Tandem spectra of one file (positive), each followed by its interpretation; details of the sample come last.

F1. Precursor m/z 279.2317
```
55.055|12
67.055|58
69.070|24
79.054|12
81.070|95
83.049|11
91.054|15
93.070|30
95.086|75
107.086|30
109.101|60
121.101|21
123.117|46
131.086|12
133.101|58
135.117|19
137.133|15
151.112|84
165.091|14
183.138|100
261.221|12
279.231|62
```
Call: Main product ions: 183.138 C11H19O2+, 151.112 C10H15O+, 95.086 C7H11+, 81.070 C6H9+. Ion formula C18H31O2+; adduct and structure open. Confidence 1.00. tR 4.2 min.

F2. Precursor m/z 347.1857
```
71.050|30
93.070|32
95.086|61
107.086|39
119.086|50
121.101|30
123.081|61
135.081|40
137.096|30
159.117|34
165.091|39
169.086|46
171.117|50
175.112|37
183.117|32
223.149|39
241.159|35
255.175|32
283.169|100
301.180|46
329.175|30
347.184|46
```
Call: Peaks explained: 283.169 C19H23O2+, 123.081 C8H11O+, 119.086 C9H11+, 95.086 C7H11+. Ion formula C20H27O5+; adduct and structure open. Confidence 1.00. tR 4.1 min.

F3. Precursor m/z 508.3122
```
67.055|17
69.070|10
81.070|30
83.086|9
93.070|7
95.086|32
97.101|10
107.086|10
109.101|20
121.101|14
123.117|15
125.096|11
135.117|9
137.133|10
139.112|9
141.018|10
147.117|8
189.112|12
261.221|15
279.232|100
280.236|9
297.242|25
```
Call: Fragments: 297.242 C18H33O3+, 279.232 C18H31O2+, 95.086 C7H11+, 81.070 C6H9+. Ion C24H46NO10+, likely [M+NH4]+ of C24H42O10; structure open. Likely class: Fatty Acyls. Confidence 0.97. tR 4.1 min.
Possible structures for C24H42O10 [M+NH4]+ (probability): 11% 12-Hydroxy-13-O-glucuronoside-octadec-9Z-enoate, CCCCCC(O)C(CC=CCCCCCCCC(=O)O)OC1OC(C(=O)O)C(O)C(O)C1O; 11% 12-O-Glucuronoside-13-hydroxyoctadec-9Z-enoate, CCCCCC(OC1OC(C(=O)O)C(O)C(O)C1O)C(O)CC=CCCCCCCCC(=O)O; 6% 9-Hydroxy-10-O-glucuronoside-12Z-octadecenoate, CCCCCC=CCC(OC1OC(C(=O)O)C(O)C(O)C1O)C(O)CCCCCCCC(=O)O; 4% 10-Hydroxy-octadec-12Z-enoate-9-glucuronide, CCCCCC=CCC(O)C(CCCCCCCC(=O)O)OC1OC(C(=O)O)C(O)C(O)C1O; 68% none of these

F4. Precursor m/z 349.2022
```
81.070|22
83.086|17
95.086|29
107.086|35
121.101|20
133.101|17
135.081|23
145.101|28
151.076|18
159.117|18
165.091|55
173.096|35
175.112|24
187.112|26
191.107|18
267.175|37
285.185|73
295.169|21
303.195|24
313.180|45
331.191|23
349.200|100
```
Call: Peaks explained: 313.180 C20H25O3+, 285.185 C19H25O2+, 165.091 C10H13O2+. Ion C20H29O5+, likely [M+H]+ of C20H28O5; structure open. Confidence 0.78. tR 4.2 min.

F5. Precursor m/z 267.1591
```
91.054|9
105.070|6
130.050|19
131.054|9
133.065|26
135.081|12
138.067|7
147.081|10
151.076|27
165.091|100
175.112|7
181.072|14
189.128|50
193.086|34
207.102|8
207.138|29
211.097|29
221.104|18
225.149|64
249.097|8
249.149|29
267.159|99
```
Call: Ion formula C15H23O4+; adduct and structure open. Confidence 1.00. tR 4.2 min.

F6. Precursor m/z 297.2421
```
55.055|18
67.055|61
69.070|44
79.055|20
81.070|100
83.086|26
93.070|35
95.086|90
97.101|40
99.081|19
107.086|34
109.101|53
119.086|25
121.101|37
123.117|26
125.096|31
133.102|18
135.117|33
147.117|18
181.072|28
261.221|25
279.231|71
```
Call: Assigned ions: 279.231 C18H31O2+, 95.086 C7H11+, 81.070 C6H9+. Ion formula C18H33O3+; adduct and structure open. Confidence 1.00. tR 4.3 min.

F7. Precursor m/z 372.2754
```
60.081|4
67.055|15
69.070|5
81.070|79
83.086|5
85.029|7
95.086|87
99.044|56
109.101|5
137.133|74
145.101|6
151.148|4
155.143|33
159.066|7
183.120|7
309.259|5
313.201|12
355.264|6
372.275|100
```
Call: Main product ions: 95.086 C7H11+, 81.070 C6H9+. Ion formula C20H38NO5+; adduct and structure open. Confidence 0.99. tR 4.2 min.

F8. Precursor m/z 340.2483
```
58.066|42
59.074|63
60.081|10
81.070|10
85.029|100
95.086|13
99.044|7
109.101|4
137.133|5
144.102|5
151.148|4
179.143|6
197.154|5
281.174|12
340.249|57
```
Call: Fragment formulas: 95.086 C7H11+, 85.029 C4H5O2+, 58.066 C3H8N+. Fragments are those of a acylcarnitine. Mass fits CAR 12:2, C19H33NO4, as [M+H]+. tR 4.1 min.

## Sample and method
Species: Homo sapiens
Instrument: Q Exactive
Clinical group: healthy
Method: C18 positive ESI, Q Exactive
Extract: methanol
Material: urine
Project: Amerindians UrbanizationGradient
Accession: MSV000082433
